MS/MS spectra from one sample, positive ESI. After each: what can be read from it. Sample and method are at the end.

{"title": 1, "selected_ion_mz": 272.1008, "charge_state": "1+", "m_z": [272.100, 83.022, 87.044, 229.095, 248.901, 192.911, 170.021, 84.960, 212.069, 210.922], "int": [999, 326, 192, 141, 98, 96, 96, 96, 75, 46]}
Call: Likely formula C12H15N3O3 ([M+Na]+, ion C12H15N3NaO3+). Confidence 0.94. tR 1.2 min.
Annotated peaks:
272.100 C12H15N3NaO3+ precursor
229.095 C11H14N2NaO2+ loss of HNCO
212.069 C11H11NNaO2+ loss of CH4N2O
170.021 C8H5NNaO2+ loss of C4H10N2O
87.044 C4H7O2+ loss of C8H8N3NaO

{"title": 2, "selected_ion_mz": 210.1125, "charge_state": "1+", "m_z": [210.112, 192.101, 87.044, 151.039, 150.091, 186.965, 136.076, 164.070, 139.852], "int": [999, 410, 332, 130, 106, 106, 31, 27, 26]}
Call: Composition C11H16NO3+; not identified further. Confidence 0.98. tR 1.2 min.
Annotated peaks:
210.112 C11H16NO3+ precursor
192.101 C11H14NO2+ loss of H2O
164.070 C9H10NO2+ loss of C2H6O
151.039 C8H7O3+ loss of C3H9N
150.091 C9H12NO+ loss of C2H4O2
136.076 C8H10NO+ loss of C3H6O2
87.044 C4H7O2+ loss of C7H9NO
Structure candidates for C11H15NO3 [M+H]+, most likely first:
4-(4-methoxyanilino)butanoic acid, COc1ccc(NCCCC(=O)O)cc1: 0.32
something else: 0.68

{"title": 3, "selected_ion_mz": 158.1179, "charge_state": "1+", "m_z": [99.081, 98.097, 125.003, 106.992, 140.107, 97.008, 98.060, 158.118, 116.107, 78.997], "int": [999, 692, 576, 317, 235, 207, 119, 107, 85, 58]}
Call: Composition C8H16NO2+; not identified further. Confidence 0.98. tR 1.2 min.
Annotated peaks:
158.118 C8H16NO2+ precursor
140.107 C8H14NO+ loss of H2O
116.107 C6H14NO+ loss of C2H2O
99.081 C6H11O+ loss of C2H5NO
98.097 C6H12N+ loss of C2H4O2
98.060 C5H8NO+ loss of C3H8O

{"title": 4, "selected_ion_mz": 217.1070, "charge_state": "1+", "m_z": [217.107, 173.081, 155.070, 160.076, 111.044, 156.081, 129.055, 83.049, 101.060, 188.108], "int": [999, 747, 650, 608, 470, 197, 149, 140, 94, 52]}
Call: Composition C10H17O5+; not identified further. Confidence 0.99. tR 1.2 min.
Annotated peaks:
217.107 C10H17O5+ precursor
173.081 C8H13O4+ loss of C2H4O
155.070 C8H11O3+ loss of C2H6O2
129.055 C6H9O3+ loss of C4H8O2
111.044 C6H7O2+ loss of C4H10O3
101.060 C5H9O2+ loss of C5H8O3
83.049 C5H7O+ loss of C5H10O4
Structure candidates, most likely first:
Lactone G (AA-DEG), O=C1CCCCC(=O)OCCOCCO1 as [M+H]+: 0.30
bis(2-hydroxyethyl) hexanedioate, O=C(CCCCC(=O)OCCO)OCCO as [M+H-H2O]+: 0.10
6-[2-(2-hydroxyethoxy)ethoxy]-6-oxohexanoic acid, O=C(O)CCCCC(=O)OCCOCCO as [M+H-H2O]+: 0.09
something else: 0.51

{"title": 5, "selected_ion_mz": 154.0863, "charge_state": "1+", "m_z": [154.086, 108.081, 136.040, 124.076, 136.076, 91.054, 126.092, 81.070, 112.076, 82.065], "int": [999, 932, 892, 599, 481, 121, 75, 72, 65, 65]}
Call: Composition C8H12NO2+; not identified further. Confidence 0.99. tR 1.4 min.
Annotated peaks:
154.086 C8H12NO2+ precursor
136.076 C8H10NO+ loss of H2O
126.092 C7H12NO+ loss of CO
124.076 C7H10NO+ loss of CH2O
112.076 C6H10NO+ loss of C2H2O
108.081 C7H10N+ loss of CH2O2
91.054 C7H7+ loss of CH5NO2
82.065 C5H8N+ loss of C3H4O2
81.070 C6H9+ loss of C2H3NO2

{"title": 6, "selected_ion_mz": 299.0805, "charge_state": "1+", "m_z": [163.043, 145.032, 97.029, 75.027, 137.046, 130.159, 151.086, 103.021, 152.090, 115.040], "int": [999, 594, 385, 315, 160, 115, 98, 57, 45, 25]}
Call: [M+H]+ of 5'-Methylthioinosine (C11H14N4O4S); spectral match. CSCC1OC(n2cnc3c(=O)nc[nH]c32)C(O)C1O No standard was run, so an isomer is possible. Belongs to 5-deoxyribonucleosides. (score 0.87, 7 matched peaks). tR 1.5 min.
Annotated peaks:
163.043 C6H11O3S+ loss of C5H4N4O
145.032 C6H9O2S+ loss of C5H6N4O2
137.046 C5H5N4O+ loss of C6H10O3S
115.040 C5H7O3+ loss of C6H8N4OS
103.021 C4H7OS+ loss of C7H8N4O3
97.029 C5H5O2+
75.027 C3H7S+

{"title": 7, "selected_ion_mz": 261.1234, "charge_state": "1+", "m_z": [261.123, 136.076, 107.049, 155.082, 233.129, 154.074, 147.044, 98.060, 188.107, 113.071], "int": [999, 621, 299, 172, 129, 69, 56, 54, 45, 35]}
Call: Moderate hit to cyclo(tyrosyl-prolyl), O=C1C(Cc2ccc(O)cc2)N=C(O)C2CCCN12; C14H16N2O3 as [M+H]+. The formula is firmer than the structure. Compound class: Organic acids and derivatives > Carboxylic acids and derivatives. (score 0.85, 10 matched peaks). tR 1.5 min.
Annotated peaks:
261.123 C14H17N2O3+ precursor
233.129 C13H17N2O2+ loss of CO
188.107 C12H14NO+ loss of C2H3NO2
155.082 C7H11N2O2+ loss of C7H6O
154.074 C7H10N2O2+•
147.044 C9H7O2+ loss of C5H10N2O
136.076 C8H10NO+ loss of C6H7NO2
113.071 C5H9N2O+ loss of C9H8O2
107.049 C7H7O+ loss of C7H10N2O2
98.060 C5H8NO+ loss of C9H9NO2

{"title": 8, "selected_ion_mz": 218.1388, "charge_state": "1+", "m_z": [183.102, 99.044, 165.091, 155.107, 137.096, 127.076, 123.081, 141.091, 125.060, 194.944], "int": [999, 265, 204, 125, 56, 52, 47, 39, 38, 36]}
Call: Composition C10H20NO4+; not identified further. Confidence 1.00. tR 1.5 min.
Annotated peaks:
183.102 C10H15O3+ loss of H2O + NH3
165.091 C10H13O2+ loss of 2 H2O + NH3
155.107 C9H15O2+ loss of CH5NO2
137.096 C9H13O+ loss of CH7NO3
127.076 C7H11O2+ loss of C3H9NO2
123.081 C8H11O+ loss of C2H9NO3
99.044 C5H7O2+ loss of C5H13NO2

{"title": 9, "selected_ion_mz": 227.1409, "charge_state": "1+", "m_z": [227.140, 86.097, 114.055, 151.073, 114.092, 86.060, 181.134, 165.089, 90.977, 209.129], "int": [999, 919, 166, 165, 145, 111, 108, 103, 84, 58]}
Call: Likely formula C11H18N2O3 ([M+H]+, ion C11H19N2O3+). Class: Carboxylic acids and derivatives. Confidence 0.96. tR 1.5 min.
Annotated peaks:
227.140 C11H19N2O3+ precursor
209.129 C11H17N2O2+ loss of H2O
181.134 C10H17N2O+ loss of CH2O2
114.092 C6H12NO+ loss of C5H7NO2
114.055 C5H8NO2+ loss of C6H11NO
86.097 C5H12N+ loss of C6H7NO3
86.060 C4H8NO+ loss of C7H11NO2
Structure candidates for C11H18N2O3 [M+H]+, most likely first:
CC(C)CC1NC(=O)C2C(O)CCN2C1=O: 0.07
cyclo(L-Leu-L-4-Hyp), CC(C)CC1NC(=O)C2CC(O)CN2C1=O: 0.06
CC(C)CC1N=C(O)C2CCC(O)N2C1=O: 0.04
something else: 0.83

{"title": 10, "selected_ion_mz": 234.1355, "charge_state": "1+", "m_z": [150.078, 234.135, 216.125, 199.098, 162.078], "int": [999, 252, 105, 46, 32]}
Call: Likely formula C11H15N5O ([M+H]+, ion C11H16N5O+). Class: Imidazopyrimidines. Confidence 0.98. tR 1.5 min.
Annotated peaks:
234.135 C11H16N5O+ precursor
216.125 C11H14N5+ loss of H2O
199.098 C11H11N4+ loss of H2O + NH3
150.078 C6H8N5+ loss of C5H8O
Structure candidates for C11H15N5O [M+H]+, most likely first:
2-methyl-4-[(9-methylpurin-6-yl)amino]but-2-en-1-ol, CC(=CCNc1ncnc2c1ncn2C)CO: 0.30
2-methyl-4-[(7-methylpurin-6-yl)amino]but-2-en-1-ol, CC(=CCNc1ncnc2ncn(C)c12)CO: 0.04
CC(=CCNc1ncn(C)c2ncnc1-2)CO (in silico): 0.04
CC(=CCN(C)c1ncnc2nc[nH]c12)CO (in silico): 0.03
something else: 0.59

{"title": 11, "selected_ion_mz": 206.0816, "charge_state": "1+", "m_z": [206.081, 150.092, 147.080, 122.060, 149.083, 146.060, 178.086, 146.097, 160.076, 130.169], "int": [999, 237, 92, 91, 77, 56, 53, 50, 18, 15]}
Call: Composition C11H12NO3+; not identified further. Confidence 0.96. tR 1.5 min.
Annotated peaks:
206.081 C11H12NO3+ precursor
178.086 C10H12NO2+ loss of CO
160.076 C10H10NO+ loss of CH2O2
150.092 C9H12NO+ loss of C2O2
149.083 C9H11NO+•
147.080 C10H11O+ loss of CHNO2
146.060 C9H8NO+ loss of C2H4O2
122.060 C7H8NO+ loss of C4H4O2

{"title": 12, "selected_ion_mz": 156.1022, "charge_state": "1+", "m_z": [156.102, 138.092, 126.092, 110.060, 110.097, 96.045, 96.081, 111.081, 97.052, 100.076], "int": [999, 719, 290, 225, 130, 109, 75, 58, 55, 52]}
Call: Likely formula C8H13NO2 ([M+H]+, ion C8H14NO2+). Confidence 0.76. tR 1.6 min.
Annotated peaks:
156.102 C8H14NO2+ precursor
138.092 C8H12NO+ loss of H2O
126.092 C7H12NO+ loss of CH2O
111.081 C7H11O+ loss of CH3NO
110.097 C7H12N+ loss of CH2O2
110.060 C6H8NO+ loss of C2H6O
100.076 C5H10NO+ loss of C3H4O
96.081 C6H10N+ loss of C2H4O2
96.045 C5H6NO+ loss of C3H8O

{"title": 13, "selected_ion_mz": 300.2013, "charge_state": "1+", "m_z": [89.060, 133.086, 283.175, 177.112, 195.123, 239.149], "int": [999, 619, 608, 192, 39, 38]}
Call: [M+NH4]+ of C12H26O7: Hexaethylene glycol, OCCOCCOCCOCCOCCOCCO. Class: Organooxygen compounds. Confidence 0.95. tR 1.6 min.
Annotated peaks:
283.175 C12H27O7+ loss of NH3
133.086 C6H13O3+ loss of C6H17NO4
89.060 C4H9O2+
Structure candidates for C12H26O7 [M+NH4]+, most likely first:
Hexaethylene glycol, OCCOCCOCCOCCOCCOCCO: 0.95
something else: 0.05

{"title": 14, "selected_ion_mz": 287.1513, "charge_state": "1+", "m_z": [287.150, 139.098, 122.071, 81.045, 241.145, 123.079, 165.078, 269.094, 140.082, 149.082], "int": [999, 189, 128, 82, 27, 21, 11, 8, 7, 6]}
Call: Likely formula C15H18N4O2 ([M+H]+, ion C15H19N4O2+). Confidence 0.95. tR 1.6 min.
Annotated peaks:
287.150 C15H19N4O2+ precursor
241.145 C14H17N4+ loss of CH2O2
165.078 C7H9N4O+ loss of C8H10O
139.098 C6H11N4+ loss of C9H8O2
123.079 C6H9N3+•
122.071 C6H8N3+ loss of C9H11NO2
81.045 C4H5N2+
Structure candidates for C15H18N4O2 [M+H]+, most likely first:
Cc1ncc(CNC(=O)C(O)Cc2ccccc2)c(N)n1 (in silico): 0.23
something else: 0.77

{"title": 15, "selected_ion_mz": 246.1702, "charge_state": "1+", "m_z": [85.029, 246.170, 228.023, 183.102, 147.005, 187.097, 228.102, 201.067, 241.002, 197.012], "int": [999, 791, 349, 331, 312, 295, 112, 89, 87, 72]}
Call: Composition C12H24NO4+; not identified further. Confidence 0.95. tR 1.7 min.
Annotated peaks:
246.170 C12H24NO4+ precursor
187.097 C9H15O4+ loss of C3H9N
183.102 C10H15O3+ loss of C2H9NO
85.029 C4H5O2+ loss of C8H19NO2

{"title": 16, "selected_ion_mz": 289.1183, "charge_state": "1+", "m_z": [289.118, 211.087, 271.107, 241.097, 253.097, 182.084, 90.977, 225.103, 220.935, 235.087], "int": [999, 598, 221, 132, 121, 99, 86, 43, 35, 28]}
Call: Likely formula C15H16N2O4 ([M+H]+, ion C15H17N2O4+). Confidence 0.99. tR 1.7 min.
Annotated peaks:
289.118 C15H17N2O4+ precursor
271.107 C15H15N2O3+ loss of H2O
253.097 C15H13N2O2+ loss of 2 H2O
241.097 C14H13N2O2+ loss of CH4O2
235.087 C15H11N2O+ loss of 3 H2O
225.103 C14H13N2O+ loss of CH2O2 + H2O
211.087 C13H11N2O+ loss of C2H6O3
182.084 C12H10N2+•
Structure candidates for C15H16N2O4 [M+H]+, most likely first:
OCC(O)C(O)C(O)c1nccc2c1[nH]c1ccccc12 (in silico): 0.16
something else: 0.84

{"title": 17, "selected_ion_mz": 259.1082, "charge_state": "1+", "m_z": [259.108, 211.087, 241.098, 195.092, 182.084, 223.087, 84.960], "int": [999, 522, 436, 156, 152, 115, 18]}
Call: Likely formula C14H14N2O3 ([M+H]+, ion C14H15N2O3+). Class: Harmala alkaloids. Confidence 1.00. tR 1.7 min.
Annotated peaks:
259.108 C14H15N2O3+ precursor
241.098 C14H13N2O2+ loss of H2O
223.087 C14H11N2O+ loss of 2 H2O
211.087 C13H11N2O+ loss of CH4O2
195.092 C13H11N2+ loss of CH2O2 + H2O
182.084 C12H10N2+•
Structure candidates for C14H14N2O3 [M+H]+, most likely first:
Pyridindolol, OCc1cc2c([nH]c3ccccc32)c(C(O)CO)n1: 0.30
OCC(O)C(O)c1nccc2c1[nH]c1ccccc12 (in silico): 0.08
something else: 0.62

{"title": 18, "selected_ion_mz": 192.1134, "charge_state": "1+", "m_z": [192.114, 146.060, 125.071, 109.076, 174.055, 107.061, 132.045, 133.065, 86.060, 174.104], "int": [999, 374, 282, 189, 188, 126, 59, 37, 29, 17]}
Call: Composition C10H14N3O+; not identified further. Confidence 0.99. tR 1.7 min.
Annotated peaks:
192.114 C10H14N3O+ precursor
174.104 C10H12N3+ loss of H2O
146.060 C9H8NO+ loss of CH6N2
133.065 C9H9O+ loss of CH5N3
132.045 C8H6NO+ loss of C2H8N2
125.071 C6H9N2O+ loss of C4H5N
109.076 C6H9N2+ loss of C4H5NO
107.061 C6H7N2+ loss of C4H7NO
86.060 C4H8NO+ loss of C6H6N2

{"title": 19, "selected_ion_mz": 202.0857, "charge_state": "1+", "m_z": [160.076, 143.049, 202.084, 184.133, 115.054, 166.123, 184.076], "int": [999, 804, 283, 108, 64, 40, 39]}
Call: Formula only (level 4): ion C12H12NO2+; adduct uncertain. tR 1.7 min.
Annotated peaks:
202.084 C12H12NO2+ precursor
160.076 C10H10NO+ loss of C2H2O
143.049 C10H7O+ loss of C2H5NO
115.054 C9H7+ loss of C3H5NO2

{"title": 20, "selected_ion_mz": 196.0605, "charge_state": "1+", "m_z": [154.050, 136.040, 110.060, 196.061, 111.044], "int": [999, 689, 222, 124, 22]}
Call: Likely formula C9H9NO4 ([M+H]+, ion C9H10NO4+). Class: Benzene and substituted derivatives. Confidence 0.99. tR 1.7 min.
Annotated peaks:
196.061 C9H10NO4+ precursor
154.050 C7H8NO3+ loss of C2H2O
136.040 C7H6NO2+ loss of C2H4O2
110.060 C6H8NO+ loss of C3H2O3
Structure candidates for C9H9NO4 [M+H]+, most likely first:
3-Acetamido-4-hydroxybenzoic acid, CC(=O)Nc1cc(C(=O)O)ccc1O: 0.33
4-acetamido-3-hydroxybenzoic acid, CC(=O)Nc1ccc(C(=O)O)cc1O: 0.04
something else: 0.63

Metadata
Organism: Amycolatopsis
Instrument: Q-Exactive
Study design: Non-targeted MS/MS profiling of extracts from Amycolatopsis cell cultures, with blank runs included.
Preparation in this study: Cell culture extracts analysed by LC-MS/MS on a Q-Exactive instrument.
Method: Q-Exactive LC-MS/MS
Material: cell culture extract
Dataset: Amycolatopsis Extracts
Keywords: Amycolatopsis, LC-MS/MS, extracts
